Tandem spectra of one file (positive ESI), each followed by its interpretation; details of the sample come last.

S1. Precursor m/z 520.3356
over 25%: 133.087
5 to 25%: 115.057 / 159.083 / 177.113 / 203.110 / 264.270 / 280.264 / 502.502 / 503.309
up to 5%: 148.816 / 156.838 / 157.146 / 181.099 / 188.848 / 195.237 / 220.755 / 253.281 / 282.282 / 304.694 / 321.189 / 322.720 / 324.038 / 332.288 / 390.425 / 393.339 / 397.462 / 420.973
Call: The ion is C22H50NO12+. Class: Organooxygen compounds. Estimated probability 0.99. Retention 2.6 min.
Annotated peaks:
- 133.087 C6H13O3+
- 177.113 C8H17O4+
- 264.270 C18H34N+
- 280.264 C18H34NO+
- 282.282 C18H36NO+
- 503.309 C22H47O12+ (loss of NH3)

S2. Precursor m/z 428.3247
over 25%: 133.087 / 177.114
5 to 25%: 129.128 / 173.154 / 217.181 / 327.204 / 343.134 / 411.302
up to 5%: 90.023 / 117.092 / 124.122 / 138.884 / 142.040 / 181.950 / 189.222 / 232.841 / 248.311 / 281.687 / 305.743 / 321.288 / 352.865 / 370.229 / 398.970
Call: Ion C20H46NO8+, likely [M+NH4]+ of C20H42O8; structure open. Class: Organooxygen compounds. Estimated probability 0.97. Retention 3.5 min.
Ranked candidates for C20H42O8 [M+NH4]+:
- CCCCCCOCCOCCOCCOCCOCCOCCOCCO, p=0.51
- CCC(C)CCOCCOCCOCCOCCOCCOCCOCCO, p=0.10
- CC(C)(C)CCOCCOCCOCCOCCOCCOCCOCCO, p=0.06
- CCCC(C)COCCOCCOCCOCCOCCOCCOCCO, p=0.03
- not listed, p=0.30
Annotated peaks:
- 129.128 C8H17O+
- 133.087 C6H13O3+
- 173.154 C10H21O2+
- 177.114 C8H17O4+
- 217.181 C12H25O3+
- 327.204 C14H31O8+

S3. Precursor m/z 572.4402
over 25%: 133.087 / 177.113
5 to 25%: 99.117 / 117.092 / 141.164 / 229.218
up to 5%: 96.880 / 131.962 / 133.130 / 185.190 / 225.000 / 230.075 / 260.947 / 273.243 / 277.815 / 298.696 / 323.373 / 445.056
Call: Ion C28H62NO10+, likely [M+NH4]+ of C28H58O10; structure open. Class: Organooxygen compounds. Estimated probability 0.98. Retention 5.9 min.
Ranked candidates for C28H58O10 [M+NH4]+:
- CCCCCCCCCCOCCOCCOCCOCCOCCOCCOCCOCCOCCO, p=0.50
- CC(C)CCCCCCCOCCOCCOCCOCCOCCOCCOCCOCCOCCO, p=0.05
- not listed, p=0.45
Annotated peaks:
- 99.117 C7H15+
- 117.092 C6H13O2+
- 133.087 C6H13O3+
- 141.164 C10H21+
- 177.113 C8H17O4+
- 229.218 C14H29O2+
- 273.243 C16H33O3+

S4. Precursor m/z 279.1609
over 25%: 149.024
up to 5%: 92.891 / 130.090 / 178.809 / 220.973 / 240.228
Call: Ion C16H23O4+, likely [M+H]+ of C16H22O4; structure open. Class: Benzene and substituted derivatives. Estimated probability 0.90. Retention 6.1 min.
Ranked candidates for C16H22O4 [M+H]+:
- Dibutyl phthalate, CCCCOC(=O)c1ccccc1C(=O)OCCCC, p=0.34
- Diisobutyl phthalate, CC(C)COC(=O)c1ccccc1C(=O)OCC(C)C, p=0.06
- Octyl hydrogen phthalate, CCCCCCCCOC(=O)c1ccccc1C(=O)O, p=0.05
- not listed, p=0.55
Annotated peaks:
- 149.024 C8H5O3+

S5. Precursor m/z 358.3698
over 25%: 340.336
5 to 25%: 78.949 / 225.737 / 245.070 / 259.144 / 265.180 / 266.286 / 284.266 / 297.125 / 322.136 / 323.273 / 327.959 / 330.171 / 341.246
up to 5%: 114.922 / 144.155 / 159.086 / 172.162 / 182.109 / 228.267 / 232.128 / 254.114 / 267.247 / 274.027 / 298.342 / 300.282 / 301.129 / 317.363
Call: The ion is C22H48NO2+. Estimated probability 0.94. Retention 6.8 min.
Ranked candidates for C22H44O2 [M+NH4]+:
- Butyl stearate, CCCCCCCCCCCCCCCCCC(=O)OCCCC, p=0.10
- behenic-acid, CCCCCCCCCCCCCCCCCCCCCC(=O)O, p=0.08
- not listed, p=0.82

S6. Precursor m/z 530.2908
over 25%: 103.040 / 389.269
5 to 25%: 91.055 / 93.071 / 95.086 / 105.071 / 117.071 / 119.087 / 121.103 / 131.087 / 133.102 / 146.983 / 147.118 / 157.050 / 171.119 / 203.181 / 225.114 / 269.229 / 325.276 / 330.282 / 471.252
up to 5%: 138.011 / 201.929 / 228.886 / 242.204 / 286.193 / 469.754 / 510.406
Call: Ion C26H45NO8P+, likely [M+H]+ of C26H44NO8P; structure open. Class: Glycerophospholipids. Estimated probability 0.93. Retention 7.1 min.
Ranked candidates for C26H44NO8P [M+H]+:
- CCCCCC=CCC=CCC=CCC=CCCCC(=O)OCC(COP(=O)(O)OCCN)OC=O (in silico), p=0.07
- CCCCCC=CCC=CCC=CCC=CCCCC(=O)OC(COC=O)COP(=O)(O)OCCN (in silico), p=0.06
- not listed, p=0.87
Annotated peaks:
- 91.055 C7H7+
- 93.071 C7H9+
- 95.086 C7H11+
- 103.040 C4H7O3+
- 105.071 C8H9+
- 117.071 C9H9+
- 119.087 C9H11+
- 121.103 C9H13+
- 131.087 C10H11+
- 133.102 C10H13+
- 147.118 C11H15+
- 157.050 C7H9O4+
- 171.119 C13H15+
- 203.181 C15H23+
- 225.114 C12H17O4+
- 325.276 C20H37O3+
- 330.282 C22H36NO+
- 471.252 C24H40O7P+ (loss of C2H5NO)

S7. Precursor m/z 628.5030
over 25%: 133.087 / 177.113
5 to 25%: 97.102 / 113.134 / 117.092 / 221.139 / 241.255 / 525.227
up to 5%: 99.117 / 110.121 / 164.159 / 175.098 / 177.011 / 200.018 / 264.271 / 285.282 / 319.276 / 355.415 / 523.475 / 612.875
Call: Ion C32H70NO10+, likely [M+NH4]+ of C32H66O10; structure open. Class: Organooxygen compounds. Estimated probability 0.95. Retention 8.7 min.
Ranked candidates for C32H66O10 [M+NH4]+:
- CCCCCCCCCCCCCCOCCOCCOCCOCCOCCOCCOCCOCCOCCO, p=0.50
- not listed, p=0.50
Annotated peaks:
- 97.102 C7H13+
- 113.134 C8H17+
- 117.092 C6H13O2+
- 133.087 C6H13O3+
- 177.113 C8H17O4+
- 221.139 C10H21O5+

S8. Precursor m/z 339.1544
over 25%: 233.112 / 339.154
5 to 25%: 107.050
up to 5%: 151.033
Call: Ion C20H23N2OS+, likely [M+H]+ of C20H22N2OS; structure open. Estimated probability 0.99. Retention 9.0 min.
Annotated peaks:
- 107.050 C7H7O+
- 233.112 C13H17N2S+
- 339.154 C20H23N2OS+ (precursor)

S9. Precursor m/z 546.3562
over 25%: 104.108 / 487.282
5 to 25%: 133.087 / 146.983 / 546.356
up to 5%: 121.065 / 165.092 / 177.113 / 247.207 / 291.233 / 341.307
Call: C26H54NO7P, seen as [M+Na]+: LPC 18:0. The spectrum gives chain length, not branching or attachment site. Belongs to lysophosphatidylcholine. Retention 9.3 min.
Annotated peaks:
- 104.108 C5H14NO+
- 146.983 C2H5NaO4P+
- 341.307 C21H41O3+
- 487.282 C23H45NaO7P+ (loss of C3H9N)
- 546.356 C26H54NNaO7P+ (precursor)

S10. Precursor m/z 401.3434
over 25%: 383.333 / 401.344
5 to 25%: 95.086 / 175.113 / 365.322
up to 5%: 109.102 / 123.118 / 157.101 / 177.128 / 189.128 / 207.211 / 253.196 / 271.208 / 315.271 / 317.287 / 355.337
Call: The ion is C27H45O2+. Class: Steroids and steroid derivatives. Estimated probability 1.00. Retention 11.3 min.
Annotated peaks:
- 95.086 C7H11+
- 175.113 C12H15O+
- 365.322 C27H41+ (loss of 2 H2O)
- 383.333 C27H43O+ (loss of H2O)
- 401.344 C27H45O2+ (precursor)

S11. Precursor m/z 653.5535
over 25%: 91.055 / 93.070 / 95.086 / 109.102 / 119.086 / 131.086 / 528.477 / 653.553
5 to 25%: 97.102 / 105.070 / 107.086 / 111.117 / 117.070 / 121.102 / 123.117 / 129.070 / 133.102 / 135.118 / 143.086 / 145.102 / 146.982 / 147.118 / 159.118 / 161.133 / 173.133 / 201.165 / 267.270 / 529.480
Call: The ion is C43H73O4+. Class: Glycerolipids. Estimated probability 0.98. Retention 17.4 min.
Annotated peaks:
- 91.055 C7H7+
- 93.070 C7H9+
- 95.086 C7H11+
- 97.102 C7H13+
- 105.070 C8H9+
- 107.086 C8H11+
- 109.102 C8H13+
- 111.117 C8H15+
- 117.070 C9H9+
- 119.086 C9H11+
- 121.102 C9H13+
- 123.117 C9H15+
- 129.070 C10H9+
- 131.086 C10H11+
- 133.102 C10H13+
- 135.118 C10H15+
- 143.086 C11H11+
- 145.102 C11H13+
- 147.118 C11H15+
- 159.118 C12H15+
- 161.133 C12H17+
- 173.133 C13H17+
- 201.165 C15H21+
- 267.270 C18H35O+
- 653.553 C43H73O4+ (precursor)

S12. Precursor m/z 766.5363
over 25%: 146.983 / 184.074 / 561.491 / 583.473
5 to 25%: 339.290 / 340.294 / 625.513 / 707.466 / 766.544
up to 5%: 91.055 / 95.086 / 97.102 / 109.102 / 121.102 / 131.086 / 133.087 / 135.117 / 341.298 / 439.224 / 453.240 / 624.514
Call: The ion is C41H78NNaO8P+. Class: Glycerophospholipids. Estimated probability 0.99. Retention 18.2 min.
Annotated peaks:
- 121.102 C9H13+
- 146.983 C2H5NaO4P+
- 339.290 C21H39O3+
- 561.491 C36H65O4+
- 707.466 C38H69NaO8P+ (loss of C3H9N)
- 766.544 C41H78NNaO8P+ (precursor)

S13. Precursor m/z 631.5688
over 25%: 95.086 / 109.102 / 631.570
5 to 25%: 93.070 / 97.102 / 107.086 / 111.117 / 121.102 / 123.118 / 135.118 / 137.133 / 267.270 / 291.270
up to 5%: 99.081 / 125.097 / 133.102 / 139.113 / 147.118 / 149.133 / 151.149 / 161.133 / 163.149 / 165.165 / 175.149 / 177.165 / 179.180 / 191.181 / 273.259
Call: Tentative composition C41H75O4+. Retention 19.3 min.
Annotated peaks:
- 93.070 C7H9+
- 95.086 C7H11+
- 97.102 C7H13+
- 99.081 C6H11O+
- 107.086 C8H11+
- 109.102 C8H13+
- 111.117 C8H15+
- 121.102 C9H13+
- 123.118 C9H15+
- 125.097 C8H13O+
- 133.102 C10H13+
- 135.118 C10H15+
- 137.133 C10H17+
- 139.113 C9H15O+
- 147.118 C11H15+
- 149.133 C11H17+
- 151.149 C11H19+
- 161.133 C12H17+
- 163.149 C12H19+
- 165.165 C12H21+
- 175.149 C13H19+
- 177.165 C13H21+
- 179.180 C13H23+
- 191.181 C14H23+
- 267.270 C18H35O+
- 273.259 C20H33+
- 291.270 C20H35O+
- 631.570 C41H75O4+ (precursor)

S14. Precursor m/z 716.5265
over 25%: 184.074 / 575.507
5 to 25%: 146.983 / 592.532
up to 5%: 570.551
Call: The ion is C39H75NO8P+. Class: Glycerophospholipids. Estimated probability 1.00. Retention 19.6 min.
Annotated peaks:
- 184.074 C5H15NO4P+
- 570.551 C35H72NO4+
- 575.507 C37H67O4+
- 592.532 C37H70NO4+

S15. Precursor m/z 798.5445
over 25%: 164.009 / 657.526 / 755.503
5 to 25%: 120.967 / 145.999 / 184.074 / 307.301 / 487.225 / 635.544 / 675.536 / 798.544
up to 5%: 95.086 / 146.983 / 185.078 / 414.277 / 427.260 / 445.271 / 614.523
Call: The ion is C45H78NNaO7P+. Class: Glycerophospholipids. Estimated probability 0.92. Retention 21.7 min.
Annotated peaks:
- 145.999 C2H6NNaO3P+
- 164.009 C2H8NNaO4P+
- 307.301 C21H39O+
- 487.225 C25H37NaO6P+
- 635.544 C43H71O3+
- 755.503 C43H73NaO7P+ (loss of C2H5N)
- 798.544 C45H78NNaO7P+ (precursor)

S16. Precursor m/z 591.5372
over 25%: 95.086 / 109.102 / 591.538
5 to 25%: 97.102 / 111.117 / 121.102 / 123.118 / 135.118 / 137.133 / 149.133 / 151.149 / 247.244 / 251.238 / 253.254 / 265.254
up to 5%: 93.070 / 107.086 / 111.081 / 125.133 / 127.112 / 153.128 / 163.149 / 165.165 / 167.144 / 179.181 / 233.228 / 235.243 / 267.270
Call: The ion is C38H71O4+. Class: Glycerolipids. Estimated probability 1.00. Retention 21.9 min.
Annotated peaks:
- 93.070 C7H9+
- 95.086 C7H11+
- 97.102 C7H13+
- 107.086 C8H11+
- 109.102 C8H13+
- 111.117 C8H15+
- 121.102 C9H13+
- 123.118 C9H15+
- 125.133 C9H17+
- 135.118 C10H15+
- 137.133 C10H17+
- 149.133 C11H17+
- 151.149 C11H19+
- 153.128 C10H17O+
- 163.149 C12H19+
- 165.165 C12H21+
- 233.228 C17H29+
- 247.244 C18H31+
- 251.238 C17H31O+
- 253.254 C17H33O+
- 265.254 C18H33O+
- 267.270 C18H35O+
- 591.538 C38H71O4+ (precursor)

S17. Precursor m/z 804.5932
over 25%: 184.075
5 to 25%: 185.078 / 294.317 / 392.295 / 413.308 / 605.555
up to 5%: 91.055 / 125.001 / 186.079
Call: The ion is C47H83NO7P+. Class: Glycerophospholipids. Estimated probability 0.98. Retention 22.5 min.
Annotated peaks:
- 184.075 C5H15NO4P+
- 294.317 C20H40N+
- 392.295 C20H43NO4P+
- 413.308 C27H41O3+
- 605.555 C39H73O4+

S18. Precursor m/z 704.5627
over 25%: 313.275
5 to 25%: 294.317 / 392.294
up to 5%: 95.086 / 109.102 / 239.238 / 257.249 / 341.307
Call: C39H78NO7P, seen as [M+H]+: PE O-34:1. Belongs to ether phosphatidylethanolamine. Retention 23.1 min.
Annotated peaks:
- 95.086 C7H11+
- 109.102 C8H13+
- 239.238 C16H31O+
- 257.249 C16H33O2+
- 294.317 C20H40N+
- 313.275 C19H37O3+
- 341.307 C21H41O3+
- 392.294 C20H43NO4P+

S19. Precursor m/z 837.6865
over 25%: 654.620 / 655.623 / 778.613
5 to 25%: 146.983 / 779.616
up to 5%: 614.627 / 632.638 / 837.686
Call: Ion C47H95N2NaO6P+, likely [M+Na]+ of C47H95N2O6P; structure open. Class: Sphingolipids. Estimated probability 0.99. Retention 24.4 min.
Annotated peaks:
- 146.983 C2H5NaO4P+
- 778.613 C44H86NNaO6P+ (loss of C3H9N)
- 837.686 C47H95N2NaO6P+ (precursor)

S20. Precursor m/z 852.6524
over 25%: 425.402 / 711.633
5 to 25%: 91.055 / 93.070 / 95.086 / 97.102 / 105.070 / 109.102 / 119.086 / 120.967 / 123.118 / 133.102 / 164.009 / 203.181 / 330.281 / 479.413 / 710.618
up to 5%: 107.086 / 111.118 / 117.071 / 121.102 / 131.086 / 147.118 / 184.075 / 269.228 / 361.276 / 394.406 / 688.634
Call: phosphatidylethanolamine; PE 44:4; C49H90NO8P; [M+H]+. Only the total of carbons and double bonds is known. Retention 24.6 min.
Annotated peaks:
- 91.055 C7H7+
- 93.070 C7H9+
- 95.086 C7H11+
- 97.102 C7H13+
- 105.070 C8H9+
- 107.086 C8H11+
- 109.102 C8H13+
- 119.086 C9H11+
- 121.102 C9H13+
- 123.118 C9H15+
- 133.102 C10H13+
- 147.118 C11H15+
- 203.181 C15H23+
- 269.228 C20H29+
- 330.281 C22H36NO+
- 361.276 C23H37O3+
- 425.402 C27H53O3+
- 479.413 C30H55O4+
- 711.633 C47H83O4+

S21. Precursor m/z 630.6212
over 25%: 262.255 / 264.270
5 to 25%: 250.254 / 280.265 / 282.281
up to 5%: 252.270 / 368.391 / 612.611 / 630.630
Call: [M+H-H2O]+ of Cer 42:2;O2, C42H81NO3 (rule-based lipid annotation). Retention 24.7 min.
Annotated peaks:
- 250.254 C17H32N+
- 252.270 C17H34N+
- 262.255 C18H32N+
- 264.270 C18H34N+
- 280.265 C18H34NO+
- 282.281 C18H36NO+

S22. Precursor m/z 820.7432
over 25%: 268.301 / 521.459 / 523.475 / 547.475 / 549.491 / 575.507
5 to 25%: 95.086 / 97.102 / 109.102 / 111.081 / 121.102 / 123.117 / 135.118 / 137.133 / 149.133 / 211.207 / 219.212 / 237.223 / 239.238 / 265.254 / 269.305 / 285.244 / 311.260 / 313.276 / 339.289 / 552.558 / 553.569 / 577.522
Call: The ion is C51H98NO6+. Class: Glycerolipids. Estimated probability 1.00. Retention 27.5 min.
Annotated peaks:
- 95.086 C7H11+
- 97.102 C7H13+
- 109.102 C8H13+
- 111.081 C7H11O+
- 121.102 C9H13+
- 123.117 C9H15+
- 135.118 C10H15+
- 137.133 C10H17+
- 149.133 C11H17+
- 211.207 C14H27O+
- 219.212 C16H27+
- 237.223 C16H29O+
- 239.238 C16H31O+
- 265.254 C18H33O+
- 268.301 C18H38N+
- 285.244 C17H33O3+
- 311.260 C19H35O3+
- 313.276 C19H37O3+
- 521.459 C33H61O4+
- 523.475 C33H63O4+
- 547.475 C35H63O4+
- 549.491 C35H65O4+
- 575.507 C37H67O4+
- 577.522 C37H69O4+

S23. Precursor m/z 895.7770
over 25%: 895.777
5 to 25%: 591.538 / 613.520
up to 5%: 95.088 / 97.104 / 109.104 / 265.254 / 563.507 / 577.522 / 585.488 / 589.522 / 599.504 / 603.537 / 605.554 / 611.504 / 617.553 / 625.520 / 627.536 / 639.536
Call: Ion C56H104NaO6+, likely [M+Na]+ of C56H104O6; structure open. Class: Glycerolipids. Estimated probability 0.98. Retention 28.5 min.
Annotated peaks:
- 265.254 C18H33O+
- 563.507 C36H67O4+
- 585.488 C36H66NaO4+
- 589.522 C38H69O4+
- 591.538 C38H71O4+
- 611.504 C38H68NaO4+
- 613.520 C38H70NaO4+
- 625.520 C39H70NaO4+
- 639.536 C40H72NaO4+
- 895.777 C56H104NaO6+ (precursor)

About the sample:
Organism: Homo sapiens
Acquired on: LTQ Orbitrap Velos
This injection: treatment: viral protein NSP2 plasmid; time: 48 h; material: cells; strain: HEK293T
Title: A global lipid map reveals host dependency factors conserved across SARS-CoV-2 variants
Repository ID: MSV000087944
